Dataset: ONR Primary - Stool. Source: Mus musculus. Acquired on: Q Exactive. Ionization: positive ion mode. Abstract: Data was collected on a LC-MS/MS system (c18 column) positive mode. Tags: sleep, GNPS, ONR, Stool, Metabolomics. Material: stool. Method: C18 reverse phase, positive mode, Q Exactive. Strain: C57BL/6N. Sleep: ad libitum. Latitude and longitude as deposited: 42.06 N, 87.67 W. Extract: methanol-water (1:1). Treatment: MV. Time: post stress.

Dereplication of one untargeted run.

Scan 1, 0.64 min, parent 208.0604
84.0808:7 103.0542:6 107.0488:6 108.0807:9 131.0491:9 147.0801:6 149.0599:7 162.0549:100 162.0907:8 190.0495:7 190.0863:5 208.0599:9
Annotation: Ion C10H10NO4+, likely [M+H]+ of C10H9NO4; structure open. Estimated probability 0.89.
Fragment ions: 103.0542: C8H7+; 107.0488: C7H7O+; 108.0807: C7H10N+ (loss of C3O4); 131.0491: C9H7O+ (loss of CH3NO3); 149.0599: C9H9O2+ (loss of CHNO2); 162.0549: C9H8NO2+ (loss of CH2O2); 190.0495: C10H8NO3+ (loss of H2O); 208.0599: C10H10NO4+ precursor

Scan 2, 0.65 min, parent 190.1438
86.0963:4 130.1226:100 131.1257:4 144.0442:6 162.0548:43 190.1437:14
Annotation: Ion C9H20NO3+, likely [M+H]+ of C9H19NO3; structure open. Estimated probability 0.97.
Candidates for C9H19NO3 [M+H]+, with the chance of each: CCC(C)C(NC(C)CO)C(=O)O 0.14; CC(C)CC(NC(C)CO)C(=O)O 0.11; methyl (2R)-2-(3-hydroxypropylamino)-3-methylbutanoate, COC(=O)C(NCCCO)C(C)C 0.03; other 0.72
Fragment ions: 86.0963: C5H12N+; 130.1226: C7H16NO+ (loss of C2H4O2); 190.1437: C9H20NO3+ precursor

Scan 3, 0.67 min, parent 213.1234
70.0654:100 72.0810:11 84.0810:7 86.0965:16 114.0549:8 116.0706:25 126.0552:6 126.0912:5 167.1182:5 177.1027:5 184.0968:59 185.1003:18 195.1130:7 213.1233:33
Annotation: Ion formula C10H17N2O3+; adduct and structure open. Likely class: Carboxylic acids and derivatives. Estimated probability 1.00.
Fragment ions: 70.0654: C4H8N+; 72.0810: C4H10N+; 84.0810: C5H10N+; 86.0965: C5H12N+; 114.0549: C5H8NO2+ (loss of C5H9NO); 116.0706: C5H10NO2+ (loss of C5H7NO); 126.0552: C6H8NO2+ (loss of C4H9NO); 126.0912: C7H12NO+ (loss of C3H5NO2); 167.1182: C9H15N2O+ (loss of CH2O2); 177.1027: C10H13N2O+ (loss of 2 H2O); 184.0968: C9H14NO3+ (loss of CH3N); 195.1130: C10H15N2O2+ (loss of H2O); 213.1233: C10H17N2O3+ precursor

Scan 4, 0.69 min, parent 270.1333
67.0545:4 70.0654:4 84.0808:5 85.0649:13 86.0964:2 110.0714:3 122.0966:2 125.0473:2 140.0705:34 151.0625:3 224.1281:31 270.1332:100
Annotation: Ion C13H20NO5+, likely [M+H]+ of C13H19NO5; structure open. Estimated probability 0.90.
Fragment ions: 67.0545: C5H7+; 70.0654: C4H8N+; 84.0808: C5H10N+; 85.0649: C5H9O+; 86.0964: C5H12N+; 122.0966: C8H12N+; 140.0705: C7H10NO2+; 224.1281: C12H18NO3+ (loss of CH2O2); 270.1332: C13H20NO5+ precursor

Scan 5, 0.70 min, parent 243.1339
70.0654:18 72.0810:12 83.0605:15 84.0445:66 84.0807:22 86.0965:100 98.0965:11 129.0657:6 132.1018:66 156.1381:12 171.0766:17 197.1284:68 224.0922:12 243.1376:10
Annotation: Ion formula C11H19N2O4+; adduct and structure open. Likely class: Carboxylic acids and derivatives. Estimated probability 1.00.
Fragment ions: 70.0654: C4H8N+; 72.0810: C4H10N+; 83.0605: C4H7N2+; 84.0445: C4H6NO+; 84.0807: C5H10N+; 86.0965: C5H12N+; 98.0965: C6H12N+; 129.0657: C5H9N2O2+; 132.1018: C6H14NO2+; 156.1381: C9H18NO+ (loss of C2HNO3); 171.0766: C7H11N2O3+ (loss of C4H8O); 197.1284: C10H17N2O2+ (loss of CH2O2)

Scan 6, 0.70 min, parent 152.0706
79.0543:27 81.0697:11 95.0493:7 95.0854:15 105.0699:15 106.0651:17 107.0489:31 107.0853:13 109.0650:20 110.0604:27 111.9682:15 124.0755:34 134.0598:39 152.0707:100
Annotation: Ion formula C8H10NO2+; adduct and structure open. Estimated probability 0.95.
Fragment ions: 79.0543: C6H7+ (loss of C2H3NO2); 81.0697: C6H9+ (loss of C2HNO2); 95.0493: C6H7O+ (loss of C2H3NO); 106.0651: C7H8N+ (loss of CH2O2); 107.0489: C7H7O+ (loss of CH3NO); 109.0650: C7H9O+ (loss of HNCO); 110.0604: C6H8NO+ (loss of C2H2O); 124.0755: C7H10NO+ (loss of CO); 134.0598: C8H8NO+ (loss of H2O); 152.0707: C8H10NO2+ precursor

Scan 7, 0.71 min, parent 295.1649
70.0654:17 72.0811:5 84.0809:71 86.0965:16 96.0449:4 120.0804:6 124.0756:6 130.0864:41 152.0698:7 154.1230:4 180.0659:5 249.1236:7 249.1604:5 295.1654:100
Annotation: Ion C15H23N2O4+, likely [M+H]+ of C15H22N2O4; structure open. Likely class: Carboxylic acids and derivatives. Estimated probability 0.73.
Candidates for C15H22N2O4 [M+H]+, with the chance of each: NCCCCC(NC(Cc1ccccc1)C(=O)O)C(=O)O 0.50; CC(O)C(C)C(N)C(=O)NC(Cc1ccccc1)C(=O)O 0.06; other 0.44
Fragment ions: 70.0654: C4H8N+; 72.0811: C4H10N+; 84.0809: C5H10N+; 86.0965: C5H12N+; 96.0449: C5H6NO+; 120.0804: C8H10N+; 124.0756: C7H10NO+; 130.0864: C6H12NO2+; 152.0698: C8H10NO2+; 154.1230: C9H16NO+; 180.0659: C9H10NO3+; 249.1236: C13H17N2O3+ (loss of C2H6O); 249.1604: C14H21N2O2+ (loss of CH2O2); 295.1654: C15H23N2O4+ precursor

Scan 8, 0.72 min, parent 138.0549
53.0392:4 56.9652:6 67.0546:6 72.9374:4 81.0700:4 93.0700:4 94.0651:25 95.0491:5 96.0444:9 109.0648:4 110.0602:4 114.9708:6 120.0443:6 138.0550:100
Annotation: Ion formula C7H8NO2+; adduct and structure open. Estimated probability 1.00.
Fragment ions: 53.0392: C4H5+ (loss of C3H3NO2); 67.0546: C5H7+ (loss of C2HNO2); 94.0651: C6H8N+ (loss of CO2); 95.0491: C6H7O+ (loss of HNCO); 96.0444: C5H6NO+ (loss of C2H2O); 110.0602: C6H8NO+ (loss of CO); 120.0443: C7H6NO+ (loss of H2O); 138.0550: C7H8NO2+ precursor

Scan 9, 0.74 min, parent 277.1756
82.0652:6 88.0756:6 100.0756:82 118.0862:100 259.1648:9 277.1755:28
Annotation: Ion C12H25N2O5+, likely [M+H]+ of C12H24N2O5; structure open. Likely class: Carboxylic acids and derivatives. Estimated probability 1.00.
Fragment ions: 82.0652: C5H8N+; 88.0756: C4H10NO+; 100.0756: C5H10NO+; 118.0862: C5H12NO2+; 259.1648: C12H23N2O4+ (loss of H2O); 277.1755: C12H25N2O5+ precursor

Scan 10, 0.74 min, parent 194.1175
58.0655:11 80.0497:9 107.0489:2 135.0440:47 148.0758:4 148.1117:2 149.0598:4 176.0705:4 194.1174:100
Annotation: Ion formula C11H16NO2+; adduct and structure open. Estimated probability 1.00.
Fragment ions: 58.0655: C3H8N+; 80.0497: C5H6N+; 107.0489: C7H7O+ (loss of C4H9NO); 135.0440: C8H7O2+ (loss of C3H9N); 148.0758: C9H10NO+ (loss of C2H6O); 148.1117: C10H14N+ (loss of CH2O2); 149.0598: C9H9O2+ (loss of C2H7N); 194.1174: C11H16NO2+ precursor

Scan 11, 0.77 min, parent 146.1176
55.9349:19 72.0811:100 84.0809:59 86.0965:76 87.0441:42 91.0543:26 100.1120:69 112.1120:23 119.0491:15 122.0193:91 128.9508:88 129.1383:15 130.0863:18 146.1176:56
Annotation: Ion formula C7H16NO2+; adduct and structure open. Likely class: Carboxylic acids and derivatives. Estimated probability 1.00.
Fragment ions: 72.0811: C4H10N+ (loss of C3H6O2); 84.0809: C5H10N+ (loss of C2H6O2); 86.0965: C5H12N+ (loss of C2H4O2); 87.0441: C4H7O2+ (loss of C3H9N); 100.1120: C6H14N+ (loss of CH2O2); 130.0863: C6H12NO2+ (loss of CH4); 146.1176: C7H16NO2+ precursor

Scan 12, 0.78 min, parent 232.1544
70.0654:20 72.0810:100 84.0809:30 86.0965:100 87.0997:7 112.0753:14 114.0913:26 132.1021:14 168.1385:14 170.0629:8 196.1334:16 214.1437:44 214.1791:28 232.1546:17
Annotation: Ion formula C11H22NO4+; adduct and structure open. Likely class: Carboxylic acids and derivatives. Estimated probability 1.00.
Fragment ions: 70.0654: C4H8N+; 72.0810: C4H10N+; 84.0809: C5H10N+; 86.0965: C5H12N+; 112.0753: C6H10NO+; 114.0913: C6H12NO+; 132.1021: C6H14NO2+; 168.1385: C10H18NO+ (loss of CH2O2 + H2O); 196.1334: C11H18NO2+ (loss of 2 H2O); 214.1437: C11H20NO3+ (loss of H2O); 232.1546: C11H22NO4+ precursor

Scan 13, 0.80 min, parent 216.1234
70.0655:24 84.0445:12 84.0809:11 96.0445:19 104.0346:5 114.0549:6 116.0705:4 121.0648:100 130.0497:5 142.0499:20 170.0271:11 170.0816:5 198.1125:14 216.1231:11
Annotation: Ion C10H18NO4+, likely [M+H]+ of C10H17NO4; structure open. Estimated probability 0.82.
Fragment ions: 70.0655: C4H8N+; 84.0445: C4H6NO+; 84.0809: C5H10N+; 96.0445: C5H6NO+; 104.0346: C3H6NO3+; 114.0549: C5H8NO2+; 116.0705: C5H10NO2+; 121.0648: C8H9O+ (loss of C2H9NO3); 130.0497: C5H8NO3+ (loss of C5H10O); 142.0499: C6H8NO3+ (loss of C4H10O); 170.0816: C8H12NO3+ (loss of C2H6O); 198.1125: C10H16NO3+ (loss of H2O); 216.1231: C10H18NO4+ precursor

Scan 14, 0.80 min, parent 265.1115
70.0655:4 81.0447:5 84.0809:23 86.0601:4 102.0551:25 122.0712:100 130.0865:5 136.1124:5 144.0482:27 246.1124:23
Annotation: Ion formula C12H17N4OS+; adduct and structure open. Likely class: Diazines. Estimated probability 0.98.
Fragment ions: 70.0655: C4H8N+; 81.0447: C4H5N2+; 84.0809: C5H10N+; 86.0601: C4H8NO+; 122.0712: C6H8N3+; 136.1124: C9H14N+; 144.0482: C6H10NOS+

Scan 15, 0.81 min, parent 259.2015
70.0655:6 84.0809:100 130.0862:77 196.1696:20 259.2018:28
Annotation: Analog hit: Lys-C8:0 | CCCCCCCC(=O)NC(CCCCN)C(=O)O | [M+H]+ | delta -14.0157 | -CH2. Likely C13H26N2O3, observed as [M+H]+. Most simply one CH2 fewer (demethylated form or lower homolog), position undetermined. Treat the relationship as a lead only.
Fragment ions: 70.0655: C4H8N+; 84.0809: C5H10N+; 130.0862: C6H12NO2+; 196.1696: C12H22NO+ (loss of CH5NO2); 259.2018: C13H27N2O3+ precursor

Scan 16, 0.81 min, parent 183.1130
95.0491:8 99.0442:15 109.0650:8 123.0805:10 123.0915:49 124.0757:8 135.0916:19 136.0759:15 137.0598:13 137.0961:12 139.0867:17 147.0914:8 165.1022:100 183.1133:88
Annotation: Ion formula C9H15N2O2+; adduct and structure open. Estimated probability 0.95.
Fragment ions: 95.0491: C6H7O+ (loss of C3H8N2O); 99.0442: C5H7O2+ (loss of C4H8N2); 109.0650: C7H9O+ (loss of C2H6N2O); 123.0805: C8H11O+ (loss of CH4N2O); 123.0915: C7H11N2+ (loss of C2H4O2); 124.0757: C7H10NO+ (loss of C2H5NO); 135.0916: C8H11N2+ (loss of CH4O2); 136.0759: C8H10NO+ (loss of CH5NO); 137.0598: C8H9O2+ (loss of CH6N2); 139.0867: C7H11N2O+ (loss of C2H4O); 147.0914: C9H11N2+ (loss of 2 H2O); 165.1022: C9H13N2O+ (loss of H2O); 183.1133: C9H15N2O2+ precursor

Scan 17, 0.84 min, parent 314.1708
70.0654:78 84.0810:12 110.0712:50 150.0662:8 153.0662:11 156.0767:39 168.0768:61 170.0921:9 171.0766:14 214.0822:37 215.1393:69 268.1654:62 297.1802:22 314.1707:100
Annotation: Ion C14H24N3O5+, likely [M+H]+ of C14H23N3O5; structure open. Likely class: Carboxylic acids and derivatives. Estimated probability 0.86.
Fragment ions: 70.0654: C4H8N+; 84.0810: C5H10N+; 110.0712: C5H8N3+; 150.0662: C7H8N3O+; 153.0662: C7H9N2O2+; 156.0767: C6H10N3O2+; 168.0768: C7H10N3O2+; 170.0921: C7H12N3O2+; 171.0766: C7H11N2O3+; 214.0822: C8H12N3O4+; 215.1393: C10H19N2O3+ (loss of C4H5NO2); 268.1654: C13H22N3O3+ (loss of CH2O2); 314.1707: C14H24N3O5+ precursor

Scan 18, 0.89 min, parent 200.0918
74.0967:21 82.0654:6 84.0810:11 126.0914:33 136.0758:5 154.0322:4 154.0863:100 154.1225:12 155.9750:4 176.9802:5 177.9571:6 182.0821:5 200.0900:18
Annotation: Ion formula C9H14NO4+; adduct and structure open. Estimated probability 1.00.
Candidates for C9H13NO4 [M+H]+, with the chance of each: 1-(2-oxopropanoyl)piperidine-2-carboxylic acid, CC(=O)C(=O)N1CCCCC1C(=O)O 0.24; 1-(2-oxobutanoyl)pyrrolidine-2-carboxylic acid, CCC(=O)C(=O)N1CCCC1C(=O)O 0.06; other 0.70
Fragment ions: 82.0654: C5H8N+; 84.0810: C5H10N+; 126.0914: C7H12NO+ (loss of C2H2O3); 136.0758: C8H10NO+ (loss of CH2O2 + H2O); 154.0863: C8H12NO2+ (loss of CH2O2); 182.0821: C9H12NO3+ (loss of H2O); 200.0900: C9H14NO4+ precursor

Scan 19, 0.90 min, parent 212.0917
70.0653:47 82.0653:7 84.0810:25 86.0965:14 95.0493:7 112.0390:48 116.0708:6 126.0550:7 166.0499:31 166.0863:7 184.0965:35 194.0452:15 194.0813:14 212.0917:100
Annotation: Ion formula C10H14NO4+; adduct and structure open. Estimated probability 0.99.
Fragment ions: 70.0653: C4H8N+; 82.0653: C5H8N+; 84.0810: C5H10N+; 95.0493: C6H7O+; 112.0390: C5H6NO2+; 116.0708: C5H10NO2+ (loss of C5H4O2); 126.0550: C6H8NO2+ (loss of C4H6O2); 166.0499: C8H8NO3+ (loss of C2H6O); 166.0863: C9H12NO2+ (loss of CH2O2); 184.0965: C9H14NO3+ (loss of CO); 194.0813: C10H12NO3+ (loss of H2O); 212.0917: C10H14NO4+ precursor

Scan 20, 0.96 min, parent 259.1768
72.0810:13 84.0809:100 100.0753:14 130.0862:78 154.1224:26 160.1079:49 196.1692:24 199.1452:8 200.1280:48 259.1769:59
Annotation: Ion C11H23N4O3+, likely [M+H]+ of C11H22N4O3; structure open. Likely class: Carboxylic acids and derivatives. Estimated probability 0.98.
Candidates for C11H22N4O3 [M+H]+, with the chance of each: CC(C)C(NC(=O)CCCCNC(=N)N)C(=O)O (in silico) 0.19; other 0.81
Fragment ions: 72.0810: C4H10N+; 84.0809: C5H10N+; 100.0753: C5H10NO+; 130.0862: C6H12NO2+; 154.1224: C9H16NO+; 160.1079: C6H14N3O2+ (loss of C5H9NO); 200.1280: C10H18NO3+ (loss of CH5N3); 259.1769: C11H23N4O3+ precursor

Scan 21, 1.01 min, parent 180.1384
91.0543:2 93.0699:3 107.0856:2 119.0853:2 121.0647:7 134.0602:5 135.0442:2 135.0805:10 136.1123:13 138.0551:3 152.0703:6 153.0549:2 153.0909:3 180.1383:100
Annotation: Ion formula C11H18NO+; adduct and structure open. Estimated probability 0.98.
Fragment ions: 91.0543: C7H7+ (loss of C4H11NO); 93.0699: C7H9+ (loss of C4H9NO); 107.0856: C8H11+ (loss of C3H7NO); 119.0853: C9H11+ (loss of C2H7NO); 121.0647: C8H9O+ (loss of C3H9N); 135.0805: C9H11O+ (loss of C2H7N); 136.1123: C9H14N+ (loss of C2H4O); 180.1383: C11H18NO+ precursor

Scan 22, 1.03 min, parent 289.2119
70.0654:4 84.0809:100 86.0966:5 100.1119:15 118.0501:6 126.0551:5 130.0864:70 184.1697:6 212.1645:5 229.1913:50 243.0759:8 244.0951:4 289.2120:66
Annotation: Ion C14H29N2O4+, likely [M+H]+ of C14H28N2O4; structure open. Likely class: Carboxylic acids and derivatives. Estimated probability 0.94.
Fragment ions: 70.0654: C4H8N+; 84.0809: C5H10N+; 86.0966: C5H12N+; 100.1119: C6H14N+; 118.0501: C4H8NO3+; 126.0551: C6H8NO2+; 130.0864: C6H12NO2+; 184.1697: C11H22NO+; 212.1645: C12H22NO2+ (loss of C2H7NO2); 229.1913: C12H25N2O2+ (loss of C2H4O2); 289.2120: C14H29N2O4+ precursor

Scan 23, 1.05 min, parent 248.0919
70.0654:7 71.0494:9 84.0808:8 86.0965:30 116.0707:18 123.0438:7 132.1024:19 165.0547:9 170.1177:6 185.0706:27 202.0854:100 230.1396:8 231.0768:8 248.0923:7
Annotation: Ion C13H14NO4+, likely [M+H]+ of C13H13NO4; structure open. Estimated probability 0.78.
Candidates for C13H13NO4 [M+H]+, with the chance of each: 2-(but-2-ynoylamino)-3-(4-hydroxyphenyl)propanoic acid, CC#CC(=O)NC(Cc1ccc(O)cc1)C(=O)O 0.48; other 0.52
Fragment ions: 70.0654: C4H8N+; 71.0494: C4H7O+; 84.0808: C5H10N+; 116.0707: C5H10NO2+; 123.0438: C7H7O2+; 165.0547: C9H9O3+ (loss of C4H5NO); 202.0854: C12H12NO2+ (loss of CH2O2); 248.0923: C13H14NO4+ precursor

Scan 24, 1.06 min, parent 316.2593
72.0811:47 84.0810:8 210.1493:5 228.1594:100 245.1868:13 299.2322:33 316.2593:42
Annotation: Ion C16H34N3O3+, likely [M+H]+ of C16H33N3O3; structure open. Estimated probability 0.95.
Candidates for C16H33N3O3 [M+H]+, with the chance of each: NCCCCNCCCNC(=O)CCCCCCCC(=O)O (in silico) 0.14; NCCCNCCCCNC(=O)CCCCCCCC(=O)O (in silico) 0.06; other 0.80
Fragment ions: 72.0811: C4H10N+; 84.0810: C5H10N+; 228.1594: C12H22NO3+ (loss of C4H12N2); 245.1868: C12H25N2O3+ (loss of C4H9N); 299.2322: C16H31N2O3+ (loss of NH3); 316.2593: C16H34N3O3+ precursor

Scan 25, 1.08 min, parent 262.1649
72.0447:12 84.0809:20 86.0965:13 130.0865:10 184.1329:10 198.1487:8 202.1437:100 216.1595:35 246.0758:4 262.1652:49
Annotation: Ion C12H24NO5+, likely [M+H]+ of C12H23NO5; structure open. Likely class: Carboxylic acids and derivatives. Estimated probability 0.98.
Fragment ions: 72.0447: C3H6NO+; 84.0809: C5H10N+; 86.0965: C5H12N+; 130.0865: C6H12NO2+; 184.1329: C10H18NO2+ (loss of C2H6O3); 198.1487: C11H20NO2+ (loss of CH2O2 + H2O); 202.1437: C10H20NO3+ (loss of C2H4O2); 216.1595: C11H22NO3+ (loss of CH2O2); 262.1652: C12H24NO5+ precursor

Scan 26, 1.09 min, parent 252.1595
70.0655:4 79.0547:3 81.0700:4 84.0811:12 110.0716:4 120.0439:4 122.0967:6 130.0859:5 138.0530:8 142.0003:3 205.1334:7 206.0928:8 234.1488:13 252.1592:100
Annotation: Tentative composition C14H22NO3+. Estimated probability 0.86.
Fragment ions: 70.0655: C4H8N+; 79.0547: C6H7+; 81.0700: C6H9+; 84.0811: C5H10N+; 120.0439: C7H6NO+; 122.0967: C8H12N+; 130.0859: C6H12NO2+; 206.0928: C12H14O3+•; 234.1488: C14H20NO2+ (loss of H2O); 252.1592: C14H22NO3+ precursor

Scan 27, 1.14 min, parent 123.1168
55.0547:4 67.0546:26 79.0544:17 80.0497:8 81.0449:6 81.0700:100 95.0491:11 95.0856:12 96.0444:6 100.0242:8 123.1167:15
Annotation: Ion formula C9H15+; adduct and structure open. Estimated probability 1.00.
Fragment ions: 55.0547: C4H7+ (loss of C5H8); 67.0546: C5H7+ (loss of C4H8); 79.0544: C6H7+ (loss of C3H8); 81.0700: C6H9+ (loss of C3H6); 95.0856: C7H11+ (loss of C2H4); 123.1167: C9H15+ precursor

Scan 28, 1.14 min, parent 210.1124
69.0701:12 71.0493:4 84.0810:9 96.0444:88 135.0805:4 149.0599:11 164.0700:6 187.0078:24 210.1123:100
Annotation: Ion formula C11H16NO3+; adduct and structure open. Estimated probability 0.97.
Fragment ions: 69.0701: C5H9+; 71.0493: C4H7O+; 84.0810: C5H10N+; 96.0444: C5H6NO+; 135.0805: C9H11O+ (loss of C2H5NO2); 149.0599: C9H9O2+ (loss of C2H7NO); 164.0700: C9H10NO2+ (loss of C2H6O); 210.1123: C11H16NO3+ precursor

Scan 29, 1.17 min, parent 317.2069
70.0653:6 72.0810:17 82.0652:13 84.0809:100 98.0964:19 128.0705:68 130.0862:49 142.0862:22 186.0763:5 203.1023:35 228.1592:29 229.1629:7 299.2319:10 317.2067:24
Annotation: Ion C15H29N2O5+, likely [M+H]+ of C15H28N2O5; structure open. Likely class: Carboxylic acids and derivatives. Estimated probability 0.86.
Fragment ions: 70.0653: C4H8N+; 72.0810: C4H10N+; 82.0652: C5H8N+; 84.0809: C5H10N+; 98.0964: C6H12N+; 128.0705: C6H10NO2+; 130.0862: C6H12NO2+; 142.0862: C7H12NO2+; 186.0763: C8H12NO4+; 203.1023: C8H15N2O4+; 228.1592: C12H22NO3+ (loss of C3H7NO2); 317.2067: C15H29N2O5+ precursor

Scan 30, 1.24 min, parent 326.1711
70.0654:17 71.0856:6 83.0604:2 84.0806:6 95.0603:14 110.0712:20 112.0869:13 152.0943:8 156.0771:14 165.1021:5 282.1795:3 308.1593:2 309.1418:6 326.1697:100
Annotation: Ion C15H24N3O5+, likely [M+H]+ of C15H23N3O5; structure open. Estimated probability 0.87.
Candidates for C15H23N3O5 [M+H]+, with the chance of each: O=C(O)CCCCCCCC(=O)NC(Cc1cnc[nH]1)C(=O)O (in silico) 0.18; other 0.82
Fragment ions: 70.0654: C4H8N+; 71.0856: C5H11+; 83.0604: C4H7N2+; 84.0806: C5H10N+; 95.0603: C5H7N2+; 110.0712: C5H8N3+; 112.0869: C5H10N3+; 152.0943: C8H12N2O+•; 156.0771: C6H10N3O2+; 165.1021: C9H13N2O+; 308.1593: C15H22N3O4+ (loss of H2O); 326.1697: C15H24N3O5+ precursor

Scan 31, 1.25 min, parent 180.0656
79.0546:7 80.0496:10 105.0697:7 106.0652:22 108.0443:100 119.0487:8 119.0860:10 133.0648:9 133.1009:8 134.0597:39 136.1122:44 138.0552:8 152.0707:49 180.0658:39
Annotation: Ion formula C9H10NO3+; adduct and structure open. Estimated probability 1.00.
Candidates, with the chance of each: 2-[2-formyl-5-(hydroxymethyl)pyrrol-1-yl]propanoic acid, CC(C(=O)O)n1c(C=O)ccc1CO as [M+H-H2O]+ (in silico) 0.17; CC1C(=O)OCc2ccc(C=O)n21 as [M+H]+ 0.04; other 0.79
Fragment ions: 79.0546: C6H7+; 80.0496: C5H6N+; 105.0697: C8H9+ (loss of CHNO3); 106.0652: C7H8N+ (loss of C2H2O3); 108.0443: C6H6NO+ (loss of C3H4O2); 119.0487: C8H7O+ (loss of CH3NO2); 134.0597: C8H8NO+ (loss of CH2O2); 138.0552: C7H8NO2+ (loss of C2H2O); 152.0707: C8H10NO2+ (loss of CO); 180.0658: C9H10NO3+ precursor

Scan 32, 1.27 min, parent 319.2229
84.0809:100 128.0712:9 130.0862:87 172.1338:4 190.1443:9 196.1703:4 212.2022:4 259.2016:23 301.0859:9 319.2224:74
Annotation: Ion C15H31N2O5+, likely [M+H]+ of C15H30N2O5; structure open. Likely class: Carboxylic acids and derivatives. Estimated probability 0.99.
Fragment ions: 84.0809: C5H10N+; 128.0712: C6H10NO2+; 130.0862: C6H12NO2+; 172.1338: C9H18NO2+; 190.1443: C9H20NO3+; 196.1703: C12H22NO+; 259.2016: C13H27N2O3+ (loss of C2H4O2); 319.2224: C15H31N2O5+ precursor

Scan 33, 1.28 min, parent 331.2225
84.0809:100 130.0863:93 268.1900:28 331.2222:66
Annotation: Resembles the [M+H]+ spectrum of Lys-C8:0 (CCCCCCCC(=O)NC(CCCCN)C(=O)O, m/z 273.2173); the precursor differs by +C2H2O2. Formula C16H30N2O5, [M+H]+. Treat the relationship as a lead only.
Fragment ions: 84.0809: C5H10N+; 130.0863: C6H12NO2+; 268.1900: C15H26NO3+ (loss of CH5NO2); 331.2222: C16H31N2O5+ precursor
